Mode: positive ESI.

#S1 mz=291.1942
291.1951/32 [C18H27O3+ precursor] 173.1314/23 [C13H17+] 161.0957/17 [C11H13O+] 159.1180/21 149.0956/34 [C10H13O+] 145.0999/25 [C11H13+] 143.0827/13 135.0770/25 133.0637/17 [C9H9O+] 131.0850/42 [C10H11+] 123.0804/26 [C8H11O+] 121.0636/17 [C8H9O+] 117.0698/21 [C9H9+] 109.0642/100 [C7H9O+] 107.0454/17 105.0697/20 [C8H9+] 93.0692/18 [C7H9+] 91.0536/25 [C7H7+]
Interpretation: Composition C18H27O3+; not identified further. Estimated probability 1.00. Elutes at 5.0 min.

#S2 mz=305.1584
210.9335/7 157.0112/17 [C6H5O5+] 147.1232/6 144.0384/10 143.0330/100 [C6H7O4+] 139.0026/91 129.9603/5 129.0172/39 [C5H5O4+] 120.0338/4 119.0297/18 111.0075/31 [C5H3O3+] 101.0230/39 [C4H5O3+] 87.0067/5 [C3H3O3+]
Interpretation: Ion C14H25O7+, likely [M+H]+ of C14H24O7; structure open. Class: Carboxylic acids and derivatives. Estimated probability 0.98. Elutes at 5.4 min.

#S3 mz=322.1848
213.1036/8 180.9791/7 172.1197/6 157.0132/15 [C6H5O5+] 144.0349/7 143.0324/100 [C6H7O4+] 139.0025/25 130.0200/6 129.0179/53 [C5H5O4+] 119.0351/6 111.0044/5 102.0257/10 101.0217/11 [C4H5O3+] 101.0034/6
Interpretation: Ion C14H28NO7+, likely [M+NH4]+ of C14H24O7; structure open. Class: Carboxylic acids and derivatives. Estimated probability 0.94. Elutes at 5.4 min.

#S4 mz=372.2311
372.2316/100 [C26H30NO+ precursor] 327.1743/9 [C24H23O+ (C2H7N lost)] 298.1339/10 [C22H18O+•] 285.1304/6 265.1049/6 254.1097/8 243.1145/6 [C19H15+] 221.0958/8 [C16H13O+] 209.0960/12 [C15H13O+] 207.1170/8 206.1077/8 [C16H14+•] 193.0982/8 191.0865/7 179.0837/7 [C14H11+] 178.0776/11 [C14H10+•] 130.0714/6 129.0692/29 [C10H9+] 128.0610/6 [C10H8+•]
Interpretation: Composition C26H30NO+; not identified further. Class: Stilbenes. Estimated probability 1.00. Elutes at 5.8 min.

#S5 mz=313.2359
295.2267/37 [C18H31O3+ (H2O lost)] 277.2137/57 [C18H29O2+ (2 H2O lost)] 149.0966/26 147.1167/48 [C11H15+] 145.1009/28 [C11H13+] 141.1264/94 [C9H17O+] 139.1110/26 [C9H15O+] 135.1166/29 [C10H15+] 133.1001/33 [C10H13+] 131.0837/28 [C10H11+] 121.1008/100 [C9H13+] 119.0838/44 [C9H11+] 109.1004/33 [C8H13+] 107.0847/38 [C8H11+] 105.0684/51 [C8H9+] 95.0851/47 [C7H11+] 93.0686/40 [C7H9+] 91.0532/30 [C7H7+]
Interpretation: Composition C18H33O4+; not identified further. Estimated probability 1.00. Elutes at 6.1 min.

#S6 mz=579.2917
303.1465/2 302.1432/19 301.1392/100 [C16H22NaO4+] 284.2935/2 190.0173/2 189.0147/25 [C8H6NaO4+] 171.0046/7 149.0234/1
Interpretation: Composition C32H44NaO8+; not identified further. Estimated probability 0.91. Elutes at 6.2 min.

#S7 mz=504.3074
459.2214/5 364.2906/13 363.2885/46 [C23H39O3+] 332.2964/15 313.2698/20 [C19H37O3+] 289.2535/4 271.2420/4 187.1485/4 185.0797/4 184.0719/100 [C5H15NO4P+] 161.1219/4 146.9816/12 145.1028/4 135.1167/4 [C10H15+] 125.0011/5 121.1012/5 [C9H13+] 104.1074/7 [C5H14NO+] 93.0707/5
Interpretation: Composition C25H47NO7P+; not identified further. Class: Glycerophospholipids. Estimated probability 0.92. Elutes at 6.5 min.

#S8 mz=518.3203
518.3187/5 [C24H50NNaO7P+ precursor] 502.3278/3 460.2482/3 459.2475/16 [C21H41NaO7P+ (C3H9N lost)] 337.2704/2 315.2781/2 314.2754/7 313.2717/36 [C19H37O3+] 258.1109/2 257.2454/3 240.0991/4 185.0758/4 184.0724/100 146.9811/34 [C2H5NaO4P+] 124.9995/7 104.1062/14 [C5H14NO+] 95.0847/2 86.0962/4 [C5H12N+]
Interpretation: Composition C24H50NNaO7P+; not identified further. Class: Glycerophospholipids. Estimated probability 1.00. Elutes at 6.5 min.

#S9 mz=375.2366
214.1155/1 213.1119/10 [C11H17O4+] 171.0295/6 157.0125/11 [C6H5O5+] 153.0184/2 147.0257/1 144.0369/6 143.0331/58 [C6H7O4+] 140.0066/2 139.0025/37 130.0205/4 129.0171/100 [C5H5O4+] 119.0321/12 [C4H7O4+] 111.0066/13 [C5H3O3+] 101.0229/22 [C4H5O3+] 87.0063/1
Interpretation: Ion C19H35O7+, likely [M+H]+ of C19H34O7; structure open. Class: Carboxylic acids and derivatives. Estimated probability 0.98. Elutes at 7.2 min.

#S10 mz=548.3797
375.1663/3 313.2083/6 264.2695/2 263.0605/2 231.1227/2 214.1145/13 213.1102/57 [C11H17O4+] 212.0985/3 211.0954/13 [C11H15O4+] 184.0731/10 [C9H12O4+•] 175.0208/2 157.0109/7 147.0277/6 [C5H7O5+] 139.0001/5 130.0220/5 129.0176/100 [C5H5O4+] 112.0132/3 109.1018/2
Interpretation: Ion C28H54NO9+, likely [M+NH4]+ of C28H50O9; structure open. Estimated probability 0.95. Elutes at 8.1 min.

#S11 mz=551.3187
551.3194/100 [C28H48NaO9+ precursor] 465.2793/5 464.2685/22 463.2665/87 453.2451/11 383.2031/13 379.1702/10 [C18H28NaO7+] 366.1945/6 365.1930/29 355.0698/5 351.1773/17 338.1997/4 337.1982/22 299.0604/4 281.0994/4 235.0954/7 [C13H15O4+] 225.0422/5 223.0610/4
Interpretation: Level 3: related to the [M+Na]+ ion of Butyryl trihexyl citrate, CCCCCCOC(=O)CC(CC(=O)OCCCCCC)(OC(=O)CCC)C(=O)OCCCCCC, with +O -H2 (+13.9793 Da). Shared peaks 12, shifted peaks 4. That gives C28H48O9 ([M+Na]+). Reads as CH2 oxidized to a carbonyl. The scaffold is a hypothesis. Elutes at 8.2 min.

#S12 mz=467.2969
467.2972/100 [C24H44NaO7+ precursor] 385.2082/1 384.2054/4 383.2029/22 [C18H32NaO7+ (C6H12 lost)] 338.1995/1 337.1973/6 [C17H30NaO5+] 324.1891/1 323.1808/7 [C16H28NaO5+] 299.1098/2 [C12H20NaO7+] 281.0981/1 253.1044/2 239.0875/1 [C10H16NaO5+] 235.0941/3 209.1148/1
Interpretation: Ion C24H44NaO7+, likely [M+Na]+ of C24H44O7; structure open. Class: Carboxylic acids and derivatives. Estimated probability 0.99. Elutes at 8.5 min.
Structure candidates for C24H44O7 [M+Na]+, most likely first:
trihexyl 2-hydroxypropane-1,2,3-tricarboxylate, CCCCCCOC(=O)CC(O)(CC(=O)OCCCCCC)C(=O)OCCCCCC (0.21)
tris(3-methylpentyl) 2-hydroxypropane-1,2,3-tricarboxylate, CCC(C)CCOC(=O)CC(O)(CC(=O)OCCC(C)CC)C(=O)OCCC(C)CC (0.06)
tris(2-methylpentyl) 2-hydroxypropane-1,2,3-tricarboxylate, CCCC(C)COC(=O)CC(O)(CC(=O)OCC(C)CCC)C(=O)OCC(C)CCC (0.05)
CC(C)C(C)COC(=O)CC(O)(CC(=O)OCC(C)C(C)C)C(=O)OCC(C)C(C)C (0.05)
CCC(C)(C)COC(=O)CC(O)(CC(=O)OCC(C)(C)CC)C(=O)OCC(C)(C)CC (0.04)
other (0.59)

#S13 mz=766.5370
628.5338/19 627.5336/71 [C41H71O4+] 626.5223/49 625.5168/100 [C41H69O4+] 623.5001/12 341.3044/32 [C21H41O3+] 339.2889/21 [C21H39O3+] 330.2785/11 [C22H36NO+] 239.2367/12 [C16H31O+] 203.1784/13 [C15H23+] 184.0729/50 [C5H15NO4P+] 147.1159/8 [C11H15+] 133.1007/9 [C10H13+] 131.0838/8 [C10H11+] 121.1021/7 119.0851/11 [C9H11+] 109.0992/8 95.0823/8
Interpretation: Composition C43H77NO8P+; not identified further. Class: Glycerophospholipids. Estimated probability 0.96. Elutes at 9.6 min.

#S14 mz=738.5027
738.5033/22 [C39H74NNaO8P+ precursor] 696.4604/11 695.4601/21 [C37H69NaO8P+ (C2H5N lost)] 599.4980/17 [C37H68NaO4+] 598.4891/16 597.4793/39 [C37H66NaO4+] 577.5099/7 576.5074/21 575.5037/45 439.2215/15 [C21H37NaO6P+] 313.2707/6 [C19H37O3+] 263.2345/5 226.9476/12 216.9171/7 184.0762/7 164.0076/100 [C2H8NNaO4P+] 120.9658/33 109.0973/5
Interpretation: Composition C39H74NNaO8P+; not identified further. Class: Glycerophospholipids. Estimated probability 0.98. Elutes at 12.1 min.

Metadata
Species: Homo sapiens
Mass spectrometer: maXis
Material: plasma
Study: S aureus infection biomarkers
